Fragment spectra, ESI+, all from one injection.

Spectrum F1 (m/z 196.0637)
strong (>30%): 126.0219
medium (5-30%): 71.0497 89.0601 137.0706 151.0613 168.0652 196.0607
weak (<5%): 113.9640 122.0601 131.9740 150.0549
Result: Ion C6H14NO4S+, likely [M+H]+ of C6H13NO4S; structure open. Estimated probability 0.96. RT 4.8 min.
Ranked candidates for C6H13NO4S [M+H]+: 2-(butanoylamino)ethanesulfonic acid, CCCC(=O)NCCS(=O)(=O)O (in silico), p=0.14; not listed, p=0.86
Peaks: 126.0219 C2H8NO3S+ loss of C4H6O; 89.0601 C4H9O2+; 71.0497 C4H7O+

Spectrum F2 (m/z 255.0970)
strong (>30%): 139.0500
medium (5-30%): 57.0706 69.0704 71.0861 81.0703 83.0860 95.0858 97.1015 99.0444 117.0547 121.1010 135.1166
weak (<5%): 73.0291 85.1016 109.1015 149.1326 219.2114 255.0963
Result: Composition C11H15N2O5+; not identified further. Estimated probability 0.99. RT 4.8 min.
Peaks: 255.0963 precursor; 139.0500 C6H7N2O2+; 135.1166 C10H15+; 121.1010 C9H13+; 117.0547 C5H9O3+; 109.1015 C8H13+; 99.0444 C5H7O2+; 97.1015 C7H13+; 95.0858 C7H11+; 83.0860 C6H11+; 81.0703 C6H9+; 71.0861 C5H11+; 69.0704 C5H9+; 57.0706 C4H9+

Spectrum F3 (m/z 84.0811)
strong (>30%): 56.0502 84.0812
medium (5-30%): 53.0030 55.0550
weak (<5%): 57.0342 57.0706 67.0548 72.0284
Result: No annotation. RT 4.5 min.

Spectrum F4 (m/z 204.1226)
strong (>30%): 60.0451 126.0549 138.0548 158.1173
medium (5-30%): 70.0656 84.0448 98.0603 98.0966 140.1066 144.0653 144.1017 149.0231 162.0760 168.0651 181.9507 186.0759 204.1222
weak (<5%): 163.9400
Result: Composition C9H18NO4+; not identified further. Likely class: Carboxylic acids and derivatives. Estimated probability 1.00. RT 4.9 min.
Peaks: 204.1222 precursor; 162.0760 C6H12NO4+ loss of C3H6; 158.1173 C8H16NO2+ loss of CH2O2; 144.1017 C7H14NO2+ loss of C2H4O2; 144.0653 C6H10NO3+ loss of C3H8O; 140.1066 C8H14NO+ loss of CH2O2 + H2O; 138.0548 C7H8NO2+ loss of C2H10O2; 126.0549 C6H8NO2+ loss of C3H10O2; 98.0966 C6H12N+; 98.0603 C5H8NO+; 84.0448 C4H6NO+; 70.0656 C4H8N+; 60.0451 C2H6NO+

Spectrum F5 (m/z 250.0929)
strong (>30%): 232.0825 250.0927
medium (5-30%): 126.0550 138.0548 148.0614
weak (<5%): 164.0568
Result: Ion C10H12N5O3+, likely [M+H]+ of C10H11N5O3; structure open. Estimated probability 0.94. RT 4.9 min.
Ranked candidates for C10H11N5O3 [M+H]+: O=C(O)C(=CCNc1ncnc2nc[nH]c12)CO (in silico), p=0.08; 8,5'-Cyclo-2'-deoxyadenosine, Nc1ncnc2c1nc1n2C2CC(O)C(O2)C1O, p=0.06; not listed, p=0.86
Peaks: 250.0927 precursor; 232.0825 C10H10N5O2+ loss of H2O; 164.0568 C6H6N5O+ loss of C4H6O2; 148.0614 C6H6N5+; 138.0548 C7H8NO2+; 126.0550 C6H8NO2+

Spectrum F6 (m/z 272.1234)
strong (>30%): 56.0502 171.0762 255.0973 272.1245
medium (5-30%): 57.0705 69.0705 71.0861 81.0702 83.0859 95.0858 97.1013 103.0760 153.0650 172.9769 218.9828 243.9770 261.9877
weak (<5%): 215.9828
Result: Composition C11H18N3O5+; not identified further. Likely class: Carboxylic acids and derivatives. Estimated probability 0.99. RT 4.7 min.
Peaks: 272.1245 precursor; 255.0973 C11H15N2O5+ loss of NH3; 171.0762 C7H11N2O3+; 153.0650 C7H9N2O2+; 103.0760 C5H11O2+; 97.1013 C7H13+; 95.0858 C7H11+; 83.0859 C6H11+; 81.0702 C6H9+; 71.0861 C5H11+; 69.0705 C5H9+; 57.0705 C4H9+; 56.0502 C3H6N+

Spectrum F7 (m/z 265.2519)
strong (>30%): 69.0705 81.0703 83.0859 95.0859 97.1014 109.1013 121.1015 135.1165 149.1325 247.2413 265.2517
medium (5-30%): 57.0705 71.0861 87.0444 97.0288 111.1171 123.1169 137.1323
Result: Composition C18H33O+; not identified further. Likely class: Fatty Acyls. Estimated probability 1.00. RT 4.8 min.
Peaks: 265.2517 precursor; 247.2413 C18H31+ loss of H2O; 149.1325 C11H17+; 137.1323 C10H17+; 135.1165 C10H15+; 123.1169 C9H15+; 121.1015 C9H13+; 111.1171 C8H15+; 109.1013 C8H13+; 97.1014 C7H13+; 95.0859 C7H11+; 83.0859 C6H11+; 81.0703 C6H9+; 71.0861 C5H11+; 69.0705 C5H9+; 57.0705 C4H9+

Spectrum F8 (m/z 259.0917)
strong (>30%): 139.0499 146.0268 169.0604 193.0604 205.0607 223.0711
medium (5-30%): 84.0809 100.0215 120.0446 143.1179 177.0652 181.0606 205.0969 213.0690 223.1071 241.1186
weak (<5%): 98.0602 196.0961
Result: Ion C10H15N2O6+, likely [M+H]+ of C10H14N2O6; structure open. Estimated probability 1.00. RT 4.7 min.
Ranked candidates for C10H14N2O6 [M+H]+: 1-Methylpseudouridine, Cn1cc(C2OC(CO)C(O)C2O)c(=O)[nH]c1=O, p=0.18; Cn1c(=O)[nH]cc(C2OC(CO)C(O)C2O)c1=O, p=0.14; not listed, p=0.68
Peaks: 223.0711 C10H11N2O4+ loss of 2 H2O; 205.0607 C10H9N2O3+ loss of 3 H2O; 193.0604 C9H9N2O3+ loss of CH6O3; 181.0606 C8H9N2O3+ loss of C2H6O3; 177.0652 C9H9N2O2+ loss of CH6O4; 169.0604 C7H9N2O3+ loss of C3H6O3; 143.1179 C7H15N2O+; 139.0499 C6H7N2O2+; 120.0446 C7H6NO+; 98.0602 C5H8NO+; 84.0809 C5H10N+

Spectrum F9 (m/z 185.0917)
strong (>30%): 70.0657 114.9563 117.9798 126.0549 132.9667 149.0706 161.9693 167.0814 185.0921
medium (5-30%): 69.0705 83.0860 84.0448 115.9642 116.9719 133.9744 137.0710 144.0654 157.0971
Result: Composition C8H13N2O3+; not identified further. Estimated probability 0.92. RT 4.5 min.
Peaks: 185.0921 precursor; 167.0814 C8H11N2O2+ loss of H2O; 157.0971 C7H13N2O2+ loss of CO; 149.0706 C8H9N2O+ loss of 2 H2O; 144.0654 C6H10NO3+ loss of C2H3N; 137.0710 C7H9N2O+ loss of CH4O2; 126.0549 C6H8NO2+ loss of C2H5NO; 84.0448 C4H6NO+; 83.0860 C6H11+; 70.0657 C4H8N+; 69.0705 C5H9+

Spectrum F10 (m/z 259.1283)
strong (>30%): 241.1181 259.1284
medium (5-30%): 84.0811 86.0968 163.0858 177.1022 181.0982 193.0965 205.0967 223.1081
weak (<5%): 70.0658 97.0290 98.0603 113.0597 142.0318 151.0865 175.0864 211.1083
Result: Ion C11H19N2O5+, likely [M+H]+ of C11H18N2O5; structure open. Estimated probability 0.94. RT 4.9 min.
Peaks: 259.1284 precursor; 241.1181 C11H17N2O4+ loss of H2O; 223.1081 C11H15N2O3+ loss of 2 H2O; 211.1083 C10H15N2O3+ loss of CH4O2; 205.0967 C11H13N2O2+ loss of 3 H2O; 193.0965 C10H13N2O2+ loss of CH6O3; 177.1022 C10H13N2O+ loss of CH6O4; 175.0864 C10H11N2O+ loss of CH8O4; 163.0858 C9H11N2O+ loss of C2H8O4; 151.0865 C8H11N2O+; 113.0597 C6H9O2+; 98.0603 C5H8NO+; 97.0290 C5H5O2+; 86.0968 C5H12N+; 84.0811 C5H10N+; 70.0658 C4H8N+

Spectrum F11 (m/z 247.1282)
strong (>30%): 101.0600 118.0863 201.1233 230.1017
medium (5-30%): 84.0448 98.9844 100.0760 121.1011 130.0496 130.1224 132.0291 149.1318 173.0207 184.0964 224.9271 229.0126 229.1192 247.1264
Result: Best formula C10H18N2O5 as [M+H]+; not identified further. RT 4.6 min.
Peaks: 247.1264 precursor; 230.1017 C10H16NO5+ loss of NH3; 229.1192 C10H17N2O4+ loss of H2O; 201.1233 C9H17N2O3+ loss of CH2O2; 184.0964 C9H14NO3+ loss of CH5NO2; 132.0291 C4H6NO4+; 130.1224 C7H16NO+; 130.0496 C5H8NO3+; 121.1011 C9H13+; 118.0863 C5H12NO2+; 101.0600 C5H9O2+; 100.0760 C5H10NO+; 84.0448 C4H6NO+

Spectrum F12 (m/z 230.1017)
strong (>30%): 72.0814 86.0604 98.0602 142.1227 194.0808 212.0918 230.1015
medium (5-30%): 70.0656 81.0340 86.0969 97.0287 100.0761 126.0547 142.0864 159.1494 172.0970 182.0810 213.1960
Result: Composition C10H16NO5+; not identified further. Estimated probability 1.00. RT 4.5 min.
Peaks: 230.1015 precursor; 212.0918 C10H14NO4+ loss of H2O; 194.0808 C10H12NO3+ loss of 2 H2O; 182.0810 C9H12NO3+ loss of CH4O2; 172.0970 C8H14NO3+ loss of C2H2O2; 142.1227 C8H16NO+ loss of C2O4; 142.0864 C7H12NO2+ loss of C3H4O3; 126.0547 C6H8NO2+; 100.0761 C5H10NO+; 98.0602 C5H8NO+; 97.0287 C5H5O2+; 86.0969 C5H12N+; 86.0604 C4H8NO+; 81.0340 C5H5O+; 72.0814 C4H10N+; 70.0656 C4H8N+

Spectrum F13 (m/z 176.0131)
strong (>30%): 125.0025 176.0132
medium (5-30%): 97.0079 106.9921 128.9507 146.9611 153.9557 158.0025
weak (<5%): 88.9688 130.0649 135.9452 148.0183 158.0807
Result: No confident match or formula. RT 4.3 min.

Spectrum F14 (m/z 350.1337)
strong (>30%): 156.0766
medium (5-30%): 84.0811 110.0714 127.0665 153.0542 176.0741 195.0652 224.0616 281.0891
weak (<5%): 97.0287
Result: Ion C16H20N3O6+, likely [M+H]+ of C16H19N3O6; structure open. Likely class: Carboxylic acids and derivatives. Estimated probability 0.98. RT 4.9 min.
Peaks: 281.0891 C13H15NO6+•; 195.0652 C10H11O4+; 156.0766 C6H10N3O2+; 153.0542 C8H9O3+; 110.0714 C5H8N3+; 84.0811 C5H10N+

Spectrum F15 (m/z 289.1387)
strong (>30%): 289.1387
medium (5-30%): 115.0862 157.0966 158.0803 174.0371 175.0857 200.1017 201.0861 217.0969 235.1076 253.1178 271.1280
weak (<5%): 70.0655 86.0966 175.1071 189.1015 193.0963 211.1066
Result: Ion C12H21N2O6+, likely [M+H]+ of C12H20N2O6; structure open. Estimated probability 0.92. RT 4.2 min.
Ranked candidates for C12H20N2O6 [M+H]+: 4-[6-(2,3,4-trihydroxybutyl)pyrazin-2-yl]butane-1,2,3-triol, OCC(O)C(O)Cc1cncc(CC(O)C(O)CO)n1, p=0.11; 4-[5-(2,3,4-trihydroxybutyl)pyrazin-2-yl]butane-1,2,3-triol, OCC(O)C(O)Cc1cnc(CC(O)C(O)CO)cn1 (in silico), p=0.06; 1-[5-(3,4-dihydroxybutyl)pyrazin-2-yl]butane-1,2,3,4-tetrol, OCC(O)CCc1cnc(C(O)C(O)C(O)CO)cn1, p=0.05; not listed, p=0.78
Peaks: 289.1387 precursor; 271.1280 C12H19N2O5+ loss of H2O; 253.1178 C12H17N2O4+ loss of 2 H2O; 235.1076 C12H15N2O3+ loss of 3 H2O; 217.0969 C12H13N2O2+ loss of H8O4; 201.0861 C8H13N2O4+ loss of C4H8O2; 193.0963 C10H13N2O2+ loss of C2H8O4; 189.1015 C11H13N2O+; 175.1071 C7H15N2O3+; 175.0857 C10H11N2O+; 158.0803 C7H12NO3+; 157.0966 C7H13N2O2+; 115.0862 C5H11N2O+; 86.0966 C5H12N+; 70.0655 C4H8N+

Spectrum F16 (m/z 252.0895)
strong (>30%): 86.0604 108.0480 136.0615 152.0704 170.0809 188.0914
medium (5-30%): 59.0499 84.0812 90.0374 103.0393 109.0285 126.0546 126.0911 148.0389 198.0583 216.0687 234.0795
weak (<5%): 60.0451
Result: Ion C9H18NO5S+, likely [M+H]+ of C9H17NO5S; structure open. Estimated probability 0.88. RT 4.9 min.
Ranked candidates for C9H17NO5S [M+H]+: CC(O)CC(=O)NC(CCS(C)=O)C(=O)O (in silico), p=0.11; CS(=O)CCC(CO)NC(=O)CCC(=O)O (in silico), p=0.05; not listed, p=0.84
Peaks: 234.0795 C9H16NO4S+ loss of H2O; 216.0687 C9H14NO3S+ loss of 2 H2O; 198.0583 C9H12NO2S+ loss of 3 H2O; 188.0914 C8H14NO4+ loss of CH4OS; 170.0809 C8H12NO3+ loss of CH6O2S; 152.0704 C8H10NO2+; 148.0389 C8H6NO2+; 126.0911 C7H12NO+; 126.0546 C6H8NO2+; 109.0285 C6H5O2+; 108.0480 C3H10NOS+; 103.0393 C4H7O3+; 90.0374 C3H8NS+; 86.0604 C4H8NO+; 84.0812 C5H10N+; 60.0451 C2H6NO+; 59.0499 C3H7O+

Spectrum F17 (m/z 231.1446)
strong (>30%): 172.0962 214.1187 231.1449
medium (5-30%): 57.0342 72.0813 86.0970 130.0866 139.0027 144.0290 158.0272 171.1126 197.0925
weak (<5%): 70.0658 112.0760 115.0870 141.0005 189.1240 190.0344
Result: Ion C9H19N4O3+, likely [M+H]+ of C9H18N4O3; structure open. Likely class: Carboxylic acids and derivatives. Estimated probability 0.93. RT 4.7 min.
Ranked candidates for C9H18N4O3 [M+H]+: COC(=O)C(CCCN=C(N)N)NC(C)=O, p=0.14; not listed, p=0.86
Peaks: 231.1449 precursor; 214.1187 C9H16N3O3+ loss of NH3; 189.1240 C8H17N2O3+ loss of CH2N2; 172.0962 C8H14NO3+ loss of CH5N3; 171.1126 C8H15N2O2+ loss of CH4N2O; 130.0866 C6H12NO2+; 115.0870 C5H11N2O+; 112.0760 C6H10NO+; 86.0970 C5H12N+; 72.0813 C4H10N+; 70.0658 C4H8N+; 57.0342 C3H5O+

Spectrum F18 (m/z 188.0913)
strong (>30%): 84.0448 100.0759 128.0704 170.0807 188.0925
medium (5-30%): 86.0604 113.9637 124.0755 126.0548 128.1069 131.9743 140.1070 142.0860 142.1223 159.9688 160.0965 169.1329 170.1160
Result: Composition C8H14NO4+; not identified further. Estimated probability 0.99. RT 4.9 min.
Peaks: 188.0925 precursor; 170.0807 C8H12NO3+ loss of H2O; 160.0965 C7H14NO3+ loss of CO; 142.0860 C7H12NO2+ loss of CH2O2; 128.0704 C6H10NO2+ loss of C2H4O2; 126.0548 C6H8NO2+ loss of C2H6O2; 124.0755 C7H10NO+ loss of CH2O2 + H2O; 100.0759 C5H10NO+ loss of C3H4O3; 86.0604 C4H8NO+; 84.0448 C4H6NO+

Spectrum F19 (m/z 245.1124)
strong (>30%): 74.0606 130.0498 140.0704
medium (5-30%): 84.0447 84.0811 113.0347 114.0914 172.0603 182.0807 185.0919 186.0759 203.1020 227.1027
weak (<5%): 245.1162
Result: Ion C10H17N2O5+, likely [M+H]+ of C10H16N2O5; structure open. Likely class: Carboxylic acids and derivatives. Estimated probability 0.96. RT 4.9 min.
Peaks: 227.1027 C10H15N2O4+ loss of H2O; 203.1020 C8H15N2O4+ loss of C2H2O; 186.0759 C8H12NO4+ loss of C2H5NO; 185.0919 C8H13N2O3+ loss of C2H4O2; 182.0807 C9H12NO3+ loss of CH5NO2; 172.0603 C7H10NO4+ loss of C3H7NO; 140.0704 C7H10NO2+; 130.0498 C5H8NO3+; 114.0914 C6H12NO+; 113.0347 C4H5N2O2+; 84.0811 C5H10N+; 84.0447 C4H6NO+; 74.0606 C3H8NO+

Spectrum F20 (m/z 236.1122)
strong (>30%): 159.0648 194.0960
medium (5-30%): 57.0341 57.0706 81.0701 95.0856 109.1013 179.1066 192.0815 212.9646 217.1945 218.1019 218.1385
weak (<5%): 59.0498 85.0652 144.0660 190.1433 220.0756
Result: Composition C9H18NO6+; not identified further. Estimated probability 0.92. RT 4.4 min.
Ranked candidates for C9H14O6 [M+NH4]+: triacetin, CC(=O)OCC(COC(C)=O)OC(C)=O, p=0.33; not listed, p=0.67
Peaks: 218.1019 C9H16NO5+ loss of H2O; 159.0648 C7H11O4+ loss of C2H7NO2; 109.1013 C8H13+; 95.0856 C7H11+; 85.0652 C5H9O+; 81.0701 C6H9+; 59.0498 C3H7O+; 57.0706 C4H9+; 57.0341 C3H5O+

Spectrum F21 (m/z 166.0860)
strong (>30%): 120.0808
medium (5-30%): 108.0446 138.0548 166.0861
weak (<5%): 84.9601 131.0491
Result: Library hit: Phenylalanine; C9H11NO2; [M+H]+; NC(Cc1ccccc1)C(=O)O. A positional isomer or stereoisomer could give the same spectrum. Compound class: Carboxylic acids and derivatives. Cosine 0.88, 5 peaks. RT 4.8 min.
Peaks: 166.0861 precursor; 131.0491 C9H7O+ loss of H2O + NH3; 120.0808 C8H10N+ loss of CH2O2

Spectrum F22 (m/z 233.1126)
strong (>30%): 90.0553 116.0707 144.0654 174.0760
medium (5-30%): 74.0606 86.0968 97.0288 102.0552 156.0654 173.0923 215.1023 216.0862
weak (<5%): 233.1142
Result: Ion C9H17N2O5+, likely [M+H]+ of C9H16N2O5; structure open. Likely class: Carboxylic acids and derivatives. Estimated probability 0.92. RT 4.9 min.
Peaks: 233.1142 precursor; 216.0862 C9H14NO5+ loss of NH3; 215.1023 C9H15N2O4+ loss of H2O; 174.0760 C7H12NO4+ loss of C2H5NO; 173.0923 C7H13N2O3+ loss of C2H4O2; 156.0654 C7H10NO3+ loss of C2H7NO2; 144.0654 C6H10NO3+ loss of C3H7NO2; 116.0707 C5H10NO2+; 102.0552 C4H8NO2+; 97.0288 C5H5O2+; 90.0553 C3H8NO2+; 86.0968 C5H12N+; 74.0606 C3H8NO+

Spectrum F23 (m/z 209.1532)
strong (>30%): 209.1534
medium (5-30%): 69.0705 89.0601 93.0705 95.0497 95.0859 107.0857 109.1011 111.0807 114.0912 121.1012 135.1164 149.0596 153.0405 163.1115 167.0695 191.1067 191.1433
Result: Composition C13H21O2+; not identified further. Estimated probability 1.00. RT 4.5 min.
Peaks: 209.1534 precursor; 191.1433 C13H19O+ loss of H2O; 163.1115 C11H15O+ loss of C2H6O; 135.1164 C10H15+ loss of C3H6O2; 121.1012 C9H13+ loss of C4H8O2; 111.0807 C7H11O+ loss of C6H10O; 109.1011 C8H13+; 107.0857 C8H11+; 95.0859 C7H11+; 95.0497 C6H7O+; 93.0705 C7H9+; 69.0705 C5H9+

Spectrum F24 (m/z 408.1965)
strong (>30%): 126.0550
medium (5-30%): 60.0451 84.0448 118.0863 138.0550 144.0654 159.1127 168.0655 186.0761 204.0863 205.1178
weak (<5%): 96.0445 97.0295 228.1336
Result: Ion C16H30N3O9+, likely [M+H]+ of C16H29N3O9; structure open. Likely class: Organooxygen compounds. Estimated probability 0.99. RT 4.7 min.
Ranked candidates for C16H29N3O9 [M+H]+: CC(=O)NC1C(OCC(N)C(=O)NC(C(=O)O)C(C)C)OC(CO)C(O)C1O (in silico), p=0.20; not listed, p=0.80
Peaks: 205.1178 C8H17N2O4+; 204.0863 C8H14NO5+; 186.0761 C8H12NO4+; 168.0655 C8H10NO3+; 159.1127 C7H15N2O2+; 144.0654 C6H10NO3+; 138.0550 C7H8NO2+; 126.0550 C6H8NO2+; 118.0863 C5H12NO2+; 84.0448 C4H6NO+; 60.0451 C2H6NO+

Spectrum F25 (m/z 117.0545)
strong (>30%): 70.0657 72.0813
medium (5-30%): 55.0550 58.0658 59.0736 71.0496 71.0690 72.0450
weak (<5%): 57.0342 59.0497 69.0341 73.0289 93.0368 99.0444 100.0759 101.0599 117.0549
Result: Not annotated. RT 4.2 min.

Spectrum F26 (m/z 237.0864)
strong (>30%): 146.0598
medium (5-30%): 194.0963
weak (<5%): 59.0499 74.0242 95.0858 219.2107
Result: Composition C11H13N2O4+; not identified further. Estimated probability 0.99. RT 4.7 min.
Ranked candidates for C11H12N2O4 [M+H]+: 3-(3-hydroxy-2-oxo-2,3-dihydro-1H-indol-3-yl)-alanine, NC(CC1(O)C(=O)Nc2ccccc21)C(=O)O, p=0.17; O=C(O)C(Cc1c[nH]c2ccc(O)cc12)NO, p=0.06; Formylkynurenine, NC(CC(=O)c1ccccc1NC=O)C(=O)O, p=0.04; not listed, p=0.73
Peaks: 146.0598 C9H8NO+ loss of C2H5NO3; 74.0242 C2H4NO2+; 59.0499 C3H7O+

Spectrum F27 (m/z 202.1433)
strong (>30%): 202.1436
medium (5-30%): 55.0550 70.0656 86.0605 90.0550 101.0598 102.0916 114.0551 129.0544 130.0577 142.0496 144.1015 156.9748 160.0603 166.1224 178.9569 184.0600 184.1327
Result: Composition C10H20NO3+; not identified further. Estimated probability 0.98. RT 4.7 min.
Peaks: 202.1436 precursor; 184.1327 C10H18NO2+ loss of H2O; 166.1224 C10H16NO+ loss of 2 H2O; 144.1015 C7H14NO2+ loss of C3H6O; 129.0544 C6H9O3+ loss of C4H11N; 114.0551 C5H8NO2+ loss of C5H12O; 102.0916 C5H12NO+; 101.0598 C5H9O2+; 90.0550 C3H8NO2+; 86.0605 C4H8NO+; 70.0656 C4H8N+; 55.0550 C4H7+

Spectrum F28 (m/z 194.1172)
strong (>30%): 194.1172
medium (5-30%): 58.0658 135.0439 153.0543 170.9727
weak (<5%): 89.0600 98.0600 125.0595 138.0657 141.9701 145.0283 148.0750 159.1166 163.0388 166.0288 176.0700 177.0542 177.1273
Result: Ion C11H16NO2+, likely [M+H]+ of C11H15NO2; structure open. Estimated probability 0.96. RT 4.9 min.
Peaks: 194.1172 precursor; 148.0750 C9H10NO+ loss of C2H6O; 135.0439 C8H7O2+ loss of C3H9N; 125.0595 C7H9O2+ loss of C4H7N; 98.0600 C5H8NO+ loss of C6H8O; 58.0658 C3H8N+

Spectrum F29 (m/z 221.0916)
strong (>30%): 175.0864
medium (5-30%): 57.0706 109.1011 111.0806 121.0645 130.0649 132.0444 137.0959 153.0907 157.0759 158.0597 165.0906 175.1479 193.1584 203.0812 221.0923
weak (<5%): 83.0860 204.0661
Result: Ion C11H13N2O3+, likely [M+H]+ of C11H12N2O3; structure open. Estimated probability 0.91. RT 4.9 min.
Ranked candidates for C11H12N2O3 [M+H]+: Oxindolylalanine, NC(CC1C(=O)Nc2ccccc21)C(=O)O, p=0.36; O=C(O)C1CC2c3ccccc3NOC2N1, p=0.04; 2-(3-amino-2-oxo-3,4-dihydro-1H-quinolin-4-yl)acetic acid, NC1C(=O)Nc2ccccc2C1CC(=O)O, p=0.04; O=C(O)C1CC2(O)c3ccccc3NC2N1, p=0.03; not listed, p=0.53
Peaks: 221.0923 precursor; 204.0661 C11H10NO3+ loss of NH3; 203.0812 C11H11N2O2+ loss of H2O; 175.0864 C10H11N2O+ loss of CH2O2; 165.0906 C10H13O2+ loss of CN2O; 158.0597 C10H8NO+ loss of CH5NO2; 157.0759 C10H9N2+ loss of CH2O2 + H2O; 153.0907 C9H13O2+ loss of C2N2O; 137.0959 C9H13O+ loss of C2N2O2; 132.0444 C8H6NO+ loss of C3H7NO2; 130.0649 C9H8N+ loss of C2H5NO3; 121.0645 C8H9O+; 111.0806 C7H11O+; 109.1011 C8H13+; 57.0706 C4H9+

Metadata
Organism: Mus musculus
Treatment: high-fat diet
Title: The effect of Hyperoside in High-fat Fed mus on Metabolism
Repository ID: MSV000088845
